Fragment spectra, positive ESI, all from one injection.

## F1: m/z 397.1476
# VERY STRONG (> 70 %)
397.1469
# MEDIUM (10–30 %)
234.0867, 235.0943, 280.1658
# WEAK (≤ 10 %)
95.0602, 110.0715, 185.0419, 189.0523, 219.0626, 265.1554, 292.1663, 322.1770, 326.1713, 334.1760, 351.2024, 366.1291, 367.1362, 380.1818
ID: C17H26NaO9+; most likely C17H26O9 as [M+Na]+. No structure assigned. Estimated probability 0.92. Retention 125 s.
Candidates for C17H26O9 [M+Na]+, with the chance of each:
  0.53 Dihydrosyringin, COc1cc(CCCO)cc(OC)c1OC1OC(CO)C(O)C(O)C1O
  0.47 something else

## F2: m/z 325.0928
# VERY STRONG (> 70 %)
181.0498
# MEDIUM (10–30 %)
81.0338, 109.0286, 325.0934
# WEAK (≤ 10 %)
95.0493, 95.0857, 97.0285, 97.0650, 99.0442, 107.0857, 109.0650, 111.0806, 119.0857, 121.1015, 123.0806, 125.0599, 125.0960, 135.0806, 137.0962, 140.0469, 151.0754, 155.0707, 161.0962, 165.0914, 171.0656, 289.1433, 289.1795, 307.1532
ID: Composition C15H17O8+; not identified further. Estimated probability 0.97. Retention 196 s.
Candidates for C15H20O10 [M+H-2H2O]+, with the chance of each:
  0.17 COc1cc(C(=O)OCC2OC(O)C(O)C(O)C2O)cc(OC)c1O
  0.83 something else

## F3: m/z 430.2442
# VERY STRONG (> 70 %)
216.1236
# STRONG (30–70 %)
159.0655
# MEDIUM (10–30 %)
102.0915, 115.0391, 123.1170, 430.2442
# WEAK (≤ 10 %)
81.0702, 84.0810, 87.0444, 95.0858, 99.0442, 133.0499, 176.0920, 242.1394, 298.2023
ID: Composition C21H36NO8+; not identified further. Likely class: Carboxylic acids and derivatives. Estimated probability 0.99. Retention 180 s.

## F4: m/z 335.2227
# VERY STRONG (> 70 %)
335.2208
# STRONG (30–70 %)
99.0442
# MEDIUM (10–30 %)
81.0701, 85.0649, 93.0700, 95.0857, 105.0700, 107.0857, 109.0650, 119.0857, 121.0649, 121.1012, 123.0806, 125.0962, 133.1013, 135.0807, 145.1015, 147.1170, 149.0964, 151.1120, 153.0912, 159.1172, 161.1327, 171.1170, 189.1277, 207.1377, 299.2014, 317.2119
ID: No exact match. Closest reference: Corticosterone, CC12CCC(=O)C=C1CCC1C2C(O)CC2(C)C(C(=O)CO)CCC12 ([M+H]+ 347.2217), shifted by -12.0000 (-C). 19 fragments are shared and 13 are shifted. Formula C20H30O4, [M+H]+. The formula is firmer than the structure. Retention 256 s.

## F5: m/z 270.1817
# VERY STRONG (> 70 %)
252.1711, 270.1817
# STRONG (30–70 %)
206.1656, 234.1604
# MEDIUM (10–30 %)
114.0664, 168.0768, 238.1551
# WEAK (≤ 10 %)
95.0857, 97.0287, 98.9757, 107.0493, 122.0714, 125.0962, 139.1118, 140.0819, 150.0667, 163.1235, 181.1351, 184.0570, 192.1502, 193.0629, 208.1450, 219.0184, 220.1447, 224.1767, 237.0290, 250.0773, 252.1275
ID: C13H24N3O3+; most likely C13H23N3O3 as [M+H]+. No structure assigned. Estimated probability 0.94. Retention 153 s.

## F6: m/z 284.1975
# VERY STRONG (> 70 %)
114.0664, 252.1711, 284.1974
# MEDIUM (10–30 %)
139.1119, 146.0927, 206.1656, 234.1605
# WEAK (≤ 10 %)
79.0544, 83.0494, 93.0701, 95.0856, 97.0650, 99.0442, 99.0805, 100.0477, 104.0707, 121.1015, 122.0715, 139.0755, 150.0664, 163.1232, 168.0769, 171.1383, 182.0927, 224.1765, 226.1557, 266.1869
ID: C14H26N3O3+; most likely C14H25N3O3 as [M+H]+. No structure assigned. Estimated probability 0.96. Retention 185 s.

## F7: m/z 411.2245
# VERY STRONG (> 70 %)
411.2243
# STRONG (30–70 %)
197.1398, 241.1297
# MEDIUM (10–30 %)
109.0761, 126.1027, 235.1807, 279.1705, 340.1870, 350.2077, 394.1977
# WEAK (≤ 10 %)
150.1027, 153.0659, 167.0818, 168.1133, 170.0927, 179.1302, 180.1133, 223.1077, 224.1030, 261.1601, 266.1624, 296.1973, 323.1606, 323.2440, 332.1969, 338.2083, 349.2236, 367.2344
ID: C19H31N4O6+; most likely C19H30N4O6 as [M+H]+. No structure assigned. Estimated probability 0.82. Retention 120 s.

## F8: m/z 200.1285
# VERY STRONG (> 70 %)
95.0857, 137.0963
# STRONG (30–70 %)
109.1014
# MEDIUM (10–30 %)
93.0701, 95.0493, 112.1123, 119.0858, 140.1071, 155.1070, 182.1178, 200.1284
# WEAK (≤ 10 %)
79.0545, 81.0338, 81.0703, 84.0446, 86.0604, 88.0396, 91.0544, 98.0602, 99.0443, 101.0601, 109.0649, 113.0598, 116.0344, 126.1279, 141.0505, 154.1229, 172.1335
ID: Composition C10H18NO3+; not identified further. Estimated probability 1.00. Retention 168 s.

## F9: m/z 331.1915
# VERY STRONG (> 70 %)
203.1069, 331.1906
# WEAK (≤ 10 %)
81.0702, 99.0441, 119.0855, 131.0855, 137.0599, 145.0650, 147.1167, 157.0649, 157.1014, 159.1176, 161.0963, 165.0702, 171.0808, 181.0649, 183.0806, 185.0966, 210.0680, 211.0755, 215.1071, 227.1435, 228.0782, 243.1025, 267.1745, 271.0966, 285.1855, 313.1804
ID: Composition C20H27O4+; not identified further. Estimated probability 1.00. Retention 262 s.

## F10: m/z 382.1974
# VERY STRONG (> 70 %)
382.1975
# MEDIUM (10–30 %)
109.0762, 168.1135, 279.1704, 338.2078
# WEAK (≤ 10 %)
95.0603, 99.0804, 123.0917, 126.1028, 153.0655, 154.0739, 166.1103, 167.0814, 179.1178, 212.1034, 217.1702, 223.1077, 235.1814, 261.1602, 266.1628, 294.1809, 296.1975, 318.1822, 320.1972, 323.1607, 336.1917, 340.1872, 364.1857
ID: C18H28N3O6+; most likely C18H27N3O6 as [M+H]+. No structure assigned. Estimated probability 0.79. Retention 120 s.

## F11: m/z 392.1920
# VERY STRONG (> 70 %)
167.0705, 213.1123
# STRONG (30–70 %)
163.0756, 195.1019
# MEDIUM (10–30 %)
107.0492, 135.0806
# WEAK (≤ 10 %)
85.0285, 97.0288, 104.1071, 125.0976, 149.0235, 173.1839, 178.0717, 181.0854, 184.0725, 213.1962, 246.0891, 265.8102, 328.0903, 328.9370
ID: Composition C17H30NO9+; not identified further. Estimated probability 1.00. Retention 129 s.

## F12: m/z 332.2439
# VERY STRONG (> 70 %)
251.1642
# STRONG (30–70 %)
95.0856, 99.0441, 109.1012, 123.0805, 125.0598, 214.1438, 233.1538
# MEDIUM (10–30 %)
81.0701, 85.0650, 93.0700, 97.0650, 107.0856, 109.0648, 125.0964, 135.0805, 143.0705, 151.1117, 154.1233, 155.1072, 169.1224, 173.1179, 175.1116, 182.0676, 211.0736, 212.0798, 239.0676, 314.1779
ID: Composition C17H34NO5+; not identified further. Estimated probability 0.93. Retention 238 s.

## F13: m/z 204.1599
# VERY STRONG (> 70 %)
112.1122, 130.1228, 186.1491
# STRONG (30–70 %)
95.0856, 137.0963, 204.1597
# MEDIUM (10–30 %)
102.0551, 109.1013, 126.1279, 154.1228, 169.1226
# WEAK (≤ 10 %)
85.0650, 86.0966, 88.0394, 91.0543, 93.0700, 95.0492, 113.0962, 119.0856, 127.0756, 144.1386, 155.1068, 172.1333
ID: Composition C10H22NO3+; not identified further. Estimated probability 1.00. Retention 156 s.

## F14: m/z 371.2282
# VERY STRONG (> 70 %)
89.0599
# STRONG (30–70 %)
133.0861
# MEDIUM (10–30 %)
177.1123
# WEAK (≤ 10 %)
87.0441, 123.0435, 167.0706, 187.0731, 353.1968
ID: Best structure, with high confidence: Octaethylene glycol, OCCOCCOCCOCCOCCOCCOCCOCCO (C16H34O9, [M+H]+). Estimated probability 0.92. Retention 147 s.
Candidates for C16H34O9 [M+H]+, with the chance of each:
  0.92 Octaethylene glycol, OCCOCCOCCOCCOCCOCCOCCOCCO
  0.08 something else

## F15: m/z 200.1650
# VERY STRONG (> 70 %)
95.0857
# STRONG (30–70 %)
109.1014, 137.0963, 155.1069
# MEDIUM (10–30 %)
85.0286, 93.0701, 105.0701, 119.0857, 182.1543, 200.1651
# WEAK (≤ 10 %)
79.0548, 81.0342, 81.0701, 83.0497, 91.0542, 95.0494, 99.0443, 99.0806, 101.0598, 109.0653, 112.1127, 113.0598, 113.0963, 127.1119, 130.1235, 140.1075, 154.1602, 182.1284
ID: Composition C11H22NO2+; not identified further. Estimated probability 0.98. Retention 217 s.

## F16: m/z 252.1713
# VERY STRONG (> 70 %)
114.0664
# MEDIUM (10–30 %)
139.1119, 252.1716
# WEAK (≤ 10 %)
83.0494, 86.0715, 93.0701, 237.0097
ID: Tentative composition C13H22N3O2+. Another ion of the same compound would help confirm this. Estimated probability 0.73. Retention 179 s.

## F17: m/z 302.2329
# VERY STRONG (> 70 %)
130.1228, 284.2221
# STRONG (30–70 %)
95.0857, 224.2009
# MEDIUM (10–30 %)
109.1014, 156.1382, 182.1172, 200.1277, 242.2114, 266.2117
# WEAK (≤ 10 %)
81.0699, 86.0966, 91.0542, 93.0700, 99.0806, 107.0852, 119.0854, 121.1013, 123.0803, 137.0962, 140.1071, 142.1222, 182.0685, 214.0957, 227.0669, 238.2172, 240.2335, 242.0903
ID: C16H32NO4+; most likely C16H31NO4 as [M+H]+. No structure assigned. Estimated probability 0.85. Retention 252 s.

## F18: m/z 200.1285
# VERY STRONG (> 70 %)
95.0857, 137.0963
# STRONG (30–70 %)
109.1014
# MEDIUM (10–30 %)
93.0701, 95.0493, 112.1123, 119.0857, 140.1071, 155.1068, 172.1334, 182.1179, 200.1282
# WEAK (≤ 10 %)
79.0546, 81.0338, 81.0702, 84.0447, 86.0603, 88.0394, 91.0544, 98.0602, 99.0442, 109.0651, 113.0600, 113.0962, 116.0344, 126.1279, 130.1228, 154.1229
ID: Composition C10H18NO3+; not identified further. Estimated probability 1.00. Retention 200 s.

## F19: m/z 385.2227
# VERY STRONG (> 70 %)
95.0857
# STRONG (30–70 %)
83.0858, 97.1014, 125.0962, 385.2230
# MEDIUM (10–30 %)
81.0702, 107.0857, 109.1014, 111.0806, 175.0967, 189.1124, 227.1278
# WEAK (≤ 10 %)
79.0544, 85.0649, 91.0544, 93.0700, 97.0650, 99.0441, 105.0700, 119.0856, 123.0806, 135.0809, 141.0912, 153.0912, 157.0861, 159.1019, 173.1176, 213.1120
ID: Composition C20H33O7+; not identified further. Another ion of the same compound would help confirm this. Estimated probability 0.93. Retention 262 s.

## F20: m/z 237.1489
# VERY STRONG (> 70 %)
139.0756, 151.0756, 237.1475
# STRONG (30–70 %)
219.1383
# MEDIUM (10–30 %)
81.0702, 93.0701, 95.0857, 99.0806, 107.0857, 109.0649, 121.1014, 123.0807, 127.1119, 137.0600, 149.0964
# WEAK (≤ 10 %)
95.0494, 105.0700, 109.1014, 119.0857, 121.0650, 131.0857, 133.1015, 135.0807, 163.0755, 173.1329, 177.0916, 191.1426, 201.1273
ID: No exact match. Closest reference: 1,7,7-Trimethyl-1,2,3,3a,5a,6,7,8-Octahydrocyclopenta[c]pentalene-4-Carboxylic Acid, CC1CCC2C(C(=O)O)=CC3CC(C)(C)CC132 ([M+H]+ 235.1693), shifted by +1.9793 (+O -CH2). 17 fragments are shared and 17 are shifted. That gives C14H20O3 ([M+H]+). The link is tentative. Retention 211 s.

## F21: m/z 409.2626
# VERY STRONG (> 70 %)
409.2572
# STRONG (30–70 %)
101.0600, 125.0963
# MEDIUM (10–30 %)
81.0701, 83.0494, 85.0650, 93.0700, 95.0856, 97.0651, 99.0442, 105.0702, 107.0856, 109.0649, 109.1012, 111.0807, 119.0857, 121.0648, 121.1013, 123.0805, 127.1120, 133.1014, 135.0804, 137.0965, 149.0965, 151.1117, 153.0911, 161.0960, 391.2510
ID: Unassigned. Retention 268 s.

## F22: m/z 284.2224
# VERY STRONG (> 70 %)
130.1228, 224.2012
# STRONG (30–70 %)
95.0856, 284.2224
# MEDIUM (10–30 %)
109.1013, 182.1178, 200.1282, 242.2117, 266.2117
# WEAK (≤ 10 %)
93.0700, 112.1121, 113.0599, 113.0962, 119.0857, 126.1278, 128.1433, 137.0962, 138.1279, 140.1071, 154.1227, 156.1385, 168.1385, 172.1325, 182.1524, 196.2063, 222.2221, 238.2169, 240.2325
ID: Composition C16H30NO3+; not identified further. Estimated probability 1.00. Co-elutes with F17, which gives this ion as a fragment: possibly formed in the source. Retention 252 s.

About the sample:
Study organism: Homo sapiens
Acquired on: Q Exactive
Preparation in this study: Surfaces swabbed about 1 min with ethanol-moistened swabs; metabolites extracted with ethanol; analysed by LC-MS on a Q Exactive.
Material: surface swab
Setting: house
Extract: ethanol
Title: Homechem LCMS data
Tags: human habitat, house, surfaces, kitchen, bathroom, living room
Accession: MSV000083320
